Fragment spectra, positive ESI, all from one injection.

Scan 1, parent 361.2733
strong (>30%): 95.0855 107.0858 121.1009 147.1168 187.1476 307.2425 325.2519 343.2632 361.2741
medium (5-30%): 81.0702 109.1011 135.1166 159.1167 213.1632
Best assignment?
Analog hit: cholic acid | CC(CCC(=O)O)C1CCC2C3C(O)CC4CC(O)CCC4(C)C3CC(O)C12C | [M+H-H2O]+ | delta -30.0106 | -CH2O. That gives C23H37O3+. The formula is firmer than the structure. RT = 5.3 min.
Peak assignments: m/z 81.0702 C6H9+; m/z 95.0855 C7H11+; m/z 107.0858 C8H11+; m/z 109.1011 C8H13+; m/z 121.1009 C9H13+; m/z 135.1166 C10H15+; m/z 147.1168 C11H15+; m/z 159.1167 C12H15+; m/z 187.1476 C14H19+; m/z 213.1632 C16H21+; m/z 307.2425 C23H31+; m/z 325.2519 C23H33O+; m/z 343.2632 C23H35O2+; m/z 361.2741 precursor

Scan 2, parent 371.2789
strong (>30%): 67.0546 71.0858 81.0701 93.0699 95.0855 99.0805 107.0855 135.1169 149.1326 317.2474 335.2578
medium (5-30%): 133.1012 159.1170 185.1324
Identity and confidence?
Formula C21H38O5 ([M+H]+), rings plus double bonds: 3. No structure assigned. RT = 5.4 min.
Peak assignments: m/z 67.0546 C5H7+; m/z 71.0858 C5H11+; m/z 81.0701 C6H9+; m/z 93.0699 C7H9+; m/z 95.0855 C7H11+; m/z 99.0805 C6H11O+; m/z 107.0855 C8H11+; m/z 133.1012 C10H13+; m/z 135.1169 C10H15+; m/z 149.1326 C11H17+; m/z 159.1170 C12H15+; m/z 185.1324 C14H17+; m/z 317.2474 C21H33O2+; m/z 335.2578 C21H35O3+

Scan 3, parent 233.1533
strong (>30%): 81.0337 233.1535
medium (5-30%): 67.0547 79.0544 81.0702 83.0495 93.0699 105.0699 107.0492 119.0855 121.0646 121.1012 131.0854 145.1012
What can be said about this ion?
Composition C15H21O2+; not identified further. Estimated probability 1.00. RT = 5.4 min.
Peak assignments: m/z 67.0547 C5H7+; m/z 79.0544 C6H7+; m/z 81.0337 C5H5O+; m/z 81.0702 C6H9+; m/z 83.0495 C5H7O+; m/z 93.0699 C7H9+; m/z 105.0699 C8H9+; m/z 107.0492 C7H7O+; m/z 119.0855 C9H11+; m/z 121.0646 C8H9O+; m/z 121.1012 C9H13+; m/z 131.0854 C10H11+; m/z 145.1012 C11H13+; m/z 233.1535 precursor

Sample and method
Source: Homo sapiens
Acquired on: Q Exactive
Study design: Human stool samples were stored either dry or in buffer to optimise fecal metabolomics sample handling. Paired samples from the same specimens were compared between the two storage conditions, alongside blanks, washes and standard mixes.
Sample metadata: treatment: stored dry (no buffer); method: C18 RP UHPLC positive, Q Exactive; material: stool
Study: Neurogerm Core buffer-stored samples.
Accession: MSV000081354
